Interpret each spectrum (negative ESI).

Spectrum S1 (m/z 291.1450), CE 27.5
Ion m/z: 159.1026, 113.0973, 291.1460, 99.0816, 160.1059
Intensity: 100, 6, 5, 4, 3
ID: Ion C13H23O7-, likely [M-H]- of C13H24O7; structure open. Estimated probability 0.92.

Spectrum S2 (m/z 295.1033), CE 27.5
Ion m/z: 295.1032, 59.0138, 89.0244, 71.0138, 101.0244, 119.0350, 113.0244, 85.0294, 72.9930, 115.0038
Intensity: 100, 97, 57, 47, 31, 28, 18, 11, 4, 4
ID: Peaks explained: 101.0244 C4H5O3-, 89.0244 C3H5O3-, 71.0138 C3H3O2-, 59.0138 C2H3O2-. The ion is C11H19O9-. Estimated probability 1.00.

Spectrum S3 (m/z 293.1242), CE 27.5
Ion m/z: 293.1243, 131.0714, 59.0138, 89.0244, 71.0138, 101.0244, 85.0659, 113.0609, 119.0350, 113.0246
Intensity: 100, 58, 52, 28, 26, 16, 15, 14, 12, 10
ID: The ion is C12H21O8-. Estimated probability 1.00.

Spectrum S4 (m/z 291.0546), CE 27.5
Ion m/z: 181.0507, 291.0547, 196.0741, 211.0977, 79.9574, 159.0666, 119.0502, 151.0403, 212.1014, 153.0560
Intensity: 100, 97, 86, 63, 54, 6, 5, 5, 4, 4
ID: Fragment formulas: 211.0977 C11H15O4-, 181.0507 C9H9O4-. Ion C11H15O7S-, likely [M-H]- of C11H16O7S; structure open. Estimated probability 0.99.
Candidates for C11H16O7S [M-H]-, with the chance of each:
- 19% COc1cc(CCCO)cc(OC)c1OS(=O)(=O)O (in silico)
- 81% not listed

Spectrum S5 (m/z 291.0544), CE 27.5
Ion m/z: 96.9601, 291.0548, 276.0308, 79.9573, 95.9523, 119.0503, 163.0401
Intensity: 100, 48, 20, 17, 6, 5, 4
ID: Assigned ions: 119.0503 C8H7O-, 96.9601 HO4S-. Ion C11H15O7S-, likely [M-H]- of C11H16O7S; structure open. Estimated probability 0.83.

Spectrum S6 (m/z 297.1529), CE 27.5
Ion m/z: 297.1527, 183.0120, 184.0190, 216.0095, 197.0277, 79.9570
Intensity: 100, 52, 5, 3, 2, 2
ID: Assigned ions: 197.0277 C9H9O3S-, 183.0120 C8H7O3S-. Ion C16H25O3S-, likely [M-H]- of C16H26O3S; structure open. Likely class: Benzene and substituted derivatives. Estimated probability 1.00.
Candidates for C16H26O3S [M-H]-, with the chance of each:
- 19% 4-decan-3-ylbenzenesulfonic acid, CCCCCCCC(CC)c1ccc(S(=O)(=O)O)cc1
- 7% 4-decan-2-ylbenzenesulfonic acid, CCCCCCCCC(C)c1ccc(S(=O)(=O)O)cc1
- 5% 4-decylbenzenesulfonic acid, CCCCCCCCCCc1ccc(S(=O)(=O)O)cc1
- 4% 4-decan-5-ylbenzenesulfonic acid, CCCCCC(CCCC)c1ccc(S(=O)(=O)O)cc1
- 4% C10-LAS, CCCCCCC(CCC)c1ccc(S(=O)(=O)O)cc1
- 61% not listed

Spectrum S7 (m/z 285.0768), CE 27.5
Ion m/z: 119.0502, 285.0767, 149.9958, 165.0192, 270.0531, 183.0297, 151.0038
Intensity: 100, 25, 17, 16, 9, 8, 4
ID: Fragment formulas: 165.0192 C8H5O4-, 119.0502 C8H7O-. [M-H]- of C16H14O5. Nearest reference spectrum Sakuranetin, COc1cc(O)c2c(c1)OC(c1ccc(O)cc1)CC2=O; the fit is partial, so an isomer is as likely. Could also be 7-hydroxy-2-(4-hydroxyphenyl)-5-methoxy-2,3-dihydro-4h-chromen-4-one (COc1cc(O)cc2c1C(=O)CC(c1ccc(O)cc1)O2). Class: Flavonoids. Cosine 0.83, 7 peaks.

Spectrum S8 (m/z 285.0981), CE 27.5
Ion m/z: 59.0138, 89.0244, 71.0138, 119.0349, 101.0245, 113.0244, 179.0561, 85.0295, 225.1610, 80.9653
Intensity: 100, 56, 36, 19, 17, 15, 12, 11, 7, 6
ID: Peaks explained: 89.0244 C3H5O3-, 71.0138 C3H3O2-, 59.0138 C2H3O2-. Ion C13H17O7-, likely [M-H]- of C13H18O7; structure open. Likely class: Organooxygen compounds. Estimated probability 0.99.
Candidates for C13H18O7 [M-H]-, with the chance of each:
- 19% 2-hydroxybenzyl beta-d-glucopyranoside, OCC1OC(OCc2ccccc2O)C(O)C(O)C1O
- 3% OCC1OC(OCc2ccc(O)cc2)C(O)C(O)C1O
- 78% not listed

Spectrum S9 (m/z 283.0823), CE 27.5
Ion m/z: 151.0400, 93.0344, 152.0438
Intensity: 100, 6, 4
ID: Main product ions: 151.0400 C8H7O3-, 93.0344 C6H5O-. The ion is C13H15O7-. Estimated probability 0.98.

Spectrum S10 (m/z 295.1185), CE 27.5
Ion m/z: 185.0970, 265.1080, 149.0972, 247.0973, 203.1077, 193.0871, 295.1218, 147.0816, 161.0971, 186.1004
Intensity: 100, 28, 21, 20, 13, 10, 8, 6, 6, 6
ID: Peaks explained: 265.1080 C14H17O5-, 185.0970 C13H13O-. Ion C15H19O6-, likely [M-H]- of C15H20O6; structure open. Estimated probability 0.99.

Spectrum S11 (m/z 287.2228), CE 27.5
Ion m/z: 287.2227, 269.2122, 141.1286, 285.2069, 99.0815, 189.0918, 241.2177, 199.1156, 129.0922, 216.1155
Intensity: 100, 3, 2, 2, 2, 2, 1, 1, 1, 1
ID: Main product ions: 269.2122 C16H29O3-, 241.2177 C15H29O2-, 141.1286 C9H17O-, 129.0922 C7H13O2-, 99.0815 C6H11O-. The ion is C16H31O4-. Likely class: Fatty Acyls. Estimated probability 1.00.

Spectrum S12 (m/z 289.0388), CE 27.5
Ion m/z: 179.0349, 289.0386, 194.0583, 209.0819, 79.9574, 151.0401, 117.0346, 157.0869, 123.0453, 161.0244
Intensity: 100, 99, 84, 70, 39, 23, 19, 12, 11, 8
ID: Assigned ions: 209.0819 C11H13O4-, 179.0349 C9H7O4-, 151.0401 C8H7O3-, 117.0346 C8H5O-. Ion C11H13O7S-, likely [M-H]- of C11H14O7S; structure open. Estimated probability 0.98.

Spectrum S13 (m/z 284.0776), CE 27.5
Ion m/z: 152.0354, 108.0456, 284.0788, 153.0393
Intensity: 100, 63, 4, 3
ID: Main product ions: 152.0354 C7H6NO3-, 108.0456 C6H6NO-. Ion C12H14NO7-, likely [M-H]- of C12H15NO7; structure open. Likely class: Organooxygen compounds. Estimated probability 0.99.

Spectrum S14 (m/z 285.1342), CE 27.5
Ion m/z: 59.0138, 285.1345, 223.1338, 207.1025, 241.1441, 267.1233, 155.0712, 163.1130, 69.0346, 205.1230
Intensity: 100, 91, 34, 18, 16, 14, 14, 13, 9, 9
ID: Fragment formulas: 223.1338 C13H19O3-, 59.0138 C2H3O2-. Ion C14H21O6-, likely [M-H]- of C14H22O6; structure open. Estimated probability 0.95.

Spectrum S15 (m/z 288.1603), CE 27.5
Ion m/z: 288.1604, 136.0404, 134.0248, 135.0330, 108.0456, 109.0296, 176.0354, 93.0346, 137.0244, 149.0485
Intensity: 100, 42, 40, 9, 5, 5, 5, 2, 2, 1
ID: Peaks explained: 136.0404 C7H6NO2-, 134.0248 C7H4NO2-, 109.0296 C6H5O2-, 108.0456 C6H6NO-. Ion C17H22NO3-, likely [M-H]- of C17H23NO3; structure open. Estimated probability 0.97.

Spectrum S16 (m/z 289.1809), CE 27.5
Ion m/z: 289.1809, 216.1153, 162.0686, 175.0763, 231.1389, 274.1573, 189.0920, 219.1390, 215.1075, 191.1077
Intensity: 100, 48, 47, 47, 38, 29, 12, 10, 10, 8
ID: Fragment formulas: 231.1389 C15H19O2-, 219.1390 C14H19O2-, 215.1075 C14H15O2-, 191.1077 C12H15O2-, 189.0920 C12H13O2-, 175.0763 C11H11O2-. Ion C18H25O3-, likely [M-H]- of C18H26O3; structure open. Estimated probability 0.99.

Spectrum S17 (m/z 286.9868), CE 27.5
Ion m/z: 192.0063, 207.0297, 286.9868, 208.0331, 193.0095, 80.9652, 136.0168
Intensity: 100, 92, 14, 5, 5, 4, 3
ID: Ion C10H7O8S-, likely [M-H]- of C10H8O8S; structure open. Likely class: Coumarins and derivatives. Estimated probability 0.99.

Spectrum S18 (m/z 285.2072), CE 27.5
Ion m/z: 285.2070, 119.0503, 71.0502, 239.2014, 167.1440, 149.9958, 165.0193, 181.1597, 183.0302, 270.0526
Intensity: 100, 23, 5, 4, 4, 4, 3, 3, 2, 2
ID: The ion is C16H29O4-. Estimated probability 0.98.

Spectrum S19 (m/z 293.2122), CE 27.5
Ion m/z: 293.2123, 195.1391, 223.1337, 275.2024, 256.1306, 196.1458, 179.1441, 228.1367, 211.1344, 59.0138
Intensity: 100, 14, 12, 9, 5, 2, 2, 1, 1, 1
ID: The precursor loses H2O (water) to 275.2024. Marker ions: 59.0138 acetate or sugar cross-ring ion. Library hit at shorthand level: FA 18:3;O | C18H30O3 | [M-H]-. Class: fatty acid. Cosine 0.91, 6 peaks.

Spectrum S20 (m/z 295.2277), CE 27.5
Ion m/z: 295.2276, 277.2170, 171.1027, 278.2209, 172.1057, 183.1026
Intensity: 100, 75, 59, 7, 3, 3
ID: Lipid FA 18:2;O (C18H32O3, [M-H]-), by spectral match. (fatty acid).

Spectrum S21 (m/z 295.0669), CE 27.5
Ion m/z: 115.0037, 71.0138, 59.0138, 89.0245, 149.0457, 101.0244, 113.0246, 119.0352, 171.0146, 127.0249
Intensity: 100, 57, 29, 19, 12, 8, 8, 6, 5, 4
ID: Peaks explained: 115.0037 C4H3O4-, 71.0138 C3H3O2-. The ion is C10H15O10-. Estimated probability 1.00.

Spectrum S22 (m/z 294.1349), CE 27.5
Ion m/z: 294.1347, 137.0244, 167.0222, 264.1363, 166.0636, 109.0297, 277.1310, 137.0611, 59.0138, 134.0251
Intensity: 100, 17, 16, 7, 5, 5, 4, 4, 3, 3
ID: Fragments: 137.0611 C8H9O2-, 137.0244 C7H5O3-, 134.0251 C7H4NO2-, 109.0297 C6H5O2-, 59.0138 C2H3O2-. Ion C15H20NO5-, likely [M-H]- of C15H21NO5; structure open. Estimated probability 0.99.

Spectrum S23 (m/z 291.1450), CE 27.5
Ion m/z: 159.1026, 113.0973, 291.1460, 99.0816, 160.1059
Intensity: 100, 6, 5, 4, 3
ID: Main product ions: 159.1026 C8H15O3-, 113.0973 C7H13O-, 99.0816 C6H11O-. Ion C13H23O7-, likely [M-H]- of C13H24O7; structure open. Estimated probability 0.92.

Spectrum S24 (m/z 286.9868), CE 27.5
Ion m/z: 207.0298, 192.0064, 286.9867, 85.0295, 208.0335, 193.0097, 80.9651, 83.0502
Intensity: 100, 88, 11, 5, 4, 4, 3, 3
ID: Ion C10H7O8S-, likely [M-H]- of C10H8O8S; structure open. Likely class: Coumarins and derivatives. Estimated probability 0.99.

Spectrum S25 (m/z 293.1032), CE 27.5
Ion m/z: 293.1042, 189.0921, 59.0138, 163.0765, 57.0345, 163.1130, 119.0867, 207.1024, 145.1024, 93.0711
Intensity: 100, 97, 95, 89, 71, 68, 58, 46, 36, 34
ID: Fragment formulas: 189.0921 C12H13O2-, 163.0765 C10H11O2-, 59.0138 C2H3O2-. The ion is C15H17O6-. Estimated probability 1.00.

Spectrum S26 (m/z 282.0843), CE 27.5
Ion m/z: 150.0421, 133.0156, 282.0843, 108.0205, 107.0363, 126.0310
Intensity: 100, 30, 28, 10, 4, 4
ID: Assigned ions: 126.0310 C4H4N3O2-, 108.0205 C4H2N3O-, 107.0363 C4H3N4-. Level 2: Guanosine | C10H13N5O5 | [M-H]- | Nc1nc(=O)c2ncn(C3OC(CO)C(O)C3O)c2[nH]1. Class: Nucleosides, nucleotides, and analogues / Purine nucleosides. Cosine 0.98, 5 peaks.

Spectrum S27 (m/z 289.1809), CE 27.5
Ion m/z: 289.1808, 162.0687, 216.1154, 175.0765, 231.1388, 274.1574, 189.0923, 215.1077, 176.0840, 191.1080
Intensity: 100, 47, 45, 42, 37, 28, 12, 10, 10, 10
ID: Fragments: 231.1388 C15H19O2-, 189.0923 C12H13O2-, 175.0765 C11H11O2-. Ion C18H25O3-, likely [M-H]- of C18H26O3; structure open. Estimated probability 0.99.

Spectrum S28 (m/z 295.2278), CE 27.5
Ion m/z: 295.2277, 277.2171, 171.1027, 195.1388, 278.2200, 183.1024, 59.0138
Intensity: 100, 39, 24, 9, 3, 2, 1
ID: Diagnostic: 59.0138 acetate or sugar cross-ring ion. [M-H]- of FA 18:2;O, C18H32O3; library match, given at the level the spectrum supports. Belongs to fatty acid. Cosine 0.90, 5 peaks.

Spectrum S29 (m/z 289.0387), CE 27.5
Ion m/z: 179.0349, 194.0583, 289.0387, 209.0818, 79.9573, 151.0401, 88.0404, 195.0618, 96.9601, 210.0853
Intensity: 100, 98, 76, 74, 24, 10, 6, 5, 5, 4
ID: Assigned ions: 209.0818 C11H13O4-, 179.0349 C9H7O4-, 151.0401 C8H7O3-, 96.9601 HO4S-. Ion C11H13O7S-, likely [M-H]- of C11H14O7S; structure open. Estimated probability 0.99.

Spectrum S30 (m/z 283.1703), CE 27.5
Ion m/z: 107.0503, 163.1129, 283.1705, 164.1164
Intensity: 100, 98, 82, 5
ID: Fragment formulas: 163.1129 C11H15O-, 107.0503 C7H7O-. Ion C19H23O2-, likely [M-H]- of C19H24O2; structure open. Likely class: Benzene and substituted derivatives. Estimated probability 0.99.
Candidates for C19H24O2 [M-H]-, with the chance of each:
- 47% Cc1ccc(O)c(Cc2cc(C)cc(C(C)(C)C)c2O)c1
- 53% not listed

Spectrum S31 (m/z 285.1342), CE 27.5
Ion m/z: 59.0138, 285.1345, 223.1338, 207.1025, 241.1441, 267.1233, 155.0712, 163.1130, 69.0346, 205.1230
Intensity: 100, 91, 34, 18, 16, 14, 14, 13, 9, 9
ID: Assigned ions: 223.1338 C13H19O3-, 207.1025 C12H15O3-, 59.0138 C2H3O2-. Ion C14H21O6-, likely [M-H]- of C14H22O6; structure open. Estimated probability 0.95.

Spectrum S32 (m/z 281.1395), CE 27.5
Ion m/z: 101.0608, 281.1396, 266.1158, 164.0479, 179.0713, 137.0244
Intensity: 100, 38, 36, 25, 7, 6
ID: Fragments: 179.0713 C10H11O3-, 137.0244 C7H5O3-, 101.0608 C5H9O2-. Ion C15H21O5-, likely [M-H]- of C15H22O5; structure open. Estimated probability 0.99.
Candidates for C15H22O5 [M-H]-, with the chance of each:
- 19% COc1cc(CCCOC(=O)CC(C)C)cc(O)c1O (in silico)
- 81% not listed

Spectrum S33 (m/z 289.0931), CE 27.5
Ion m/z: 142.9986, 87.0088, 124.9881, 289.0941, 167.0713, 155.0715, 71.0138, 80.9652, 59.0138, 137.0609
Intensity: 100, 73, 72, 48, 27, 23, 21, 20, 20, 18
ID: Peaks explained: 167.0713 C9H11O3-, 155.0715 C8H11O3-, 142.9986 C5H3O5-, 87.0088 C3H3O3-. The ion is C12H17O8-. Estimated probability 0.96.

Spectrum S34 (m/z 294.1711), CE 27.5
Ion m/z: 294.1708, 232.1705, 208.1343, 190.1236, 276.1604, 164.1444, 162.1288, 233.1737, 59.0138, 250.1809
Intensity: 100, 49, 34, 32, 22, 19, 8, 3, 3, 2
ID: Fragment formulas: 232.1705 C15H22NO-, 208.1343 C12H18NO2-. Ion C16H24NO4-, likely [M-H]- of C16H25NO4; structure open. Estimated probability 0.99.

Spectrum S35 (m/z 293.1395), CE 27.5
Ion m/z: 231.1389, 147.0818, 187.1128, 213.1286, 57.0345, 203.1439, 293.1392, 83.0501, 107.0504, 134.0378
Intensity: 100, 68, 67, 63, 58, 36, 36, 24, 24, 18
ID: Peaks explained: 231.1389 C15H19O2-, 187.1128 C13H15O-, 147.0818 C10H11O-. Ion C16H21O5-, likely [M-H]- of C16H22O5; structure open. Estimated probability 0.90.

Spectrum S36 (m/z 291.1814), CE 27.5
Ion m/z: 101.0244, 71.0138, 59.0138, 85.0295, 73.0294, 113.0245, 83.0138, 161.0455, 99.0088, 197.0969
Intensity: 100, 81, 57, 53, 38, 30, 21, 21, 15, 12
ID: Octyl beta-D-glucopyranoside, C14H28O6, [M-H]-, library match (level 2). SMILES CCCCCCCCOC1OC(CO)C(O)C(O)C1O No standard was run, so an isomer is possible. Belongs to Lipids and lipid-like molecules > Fatty Acyls. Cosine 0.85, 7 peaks.

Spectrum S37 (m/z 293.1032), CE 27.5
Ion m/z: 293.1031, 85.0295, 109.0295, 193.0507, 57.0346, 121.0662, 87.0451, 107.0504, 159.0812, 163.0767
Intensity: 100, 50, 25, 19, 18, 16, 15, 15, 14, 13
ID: Assigned ions: 193.0507 C10H9O4-, 109.0295 C6H5O2-, 85.0295 C4H5O2-. The ion is C15H17O6-. Estimated probability 1.00.

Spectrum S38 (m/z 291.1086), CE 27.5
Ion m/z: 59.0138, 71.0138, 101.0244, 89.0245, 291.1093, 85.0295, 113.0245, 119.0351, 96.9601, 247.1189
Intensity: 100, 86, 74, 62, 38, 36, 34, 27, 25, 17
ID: Fragments: 101.0244 C4H5O3-, 71.0138 C3H3O2-, 59.0138 C2H3O2-. Ion C12H19O8-, likely [M-H]- of C12H20O8; structure open. Likely class: Fatty Acyls. Estimated probability 0.98.
Candidates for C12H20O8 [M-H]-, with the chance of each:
- 6% CC(=CCCOC1OC(CO)C(O)C(O)C1O)C(=O)O
- 4% O=C(O)CC=CCCOC1OC(CO)C(O)C(O)C1O (in silico)
- 90% not listed

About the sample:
Study organism: Helianthus annuus
Mass spectrometer: Q Exactive
Title: Reference metabolome of Helianthus annuus, several tissues, redundant spectra removed
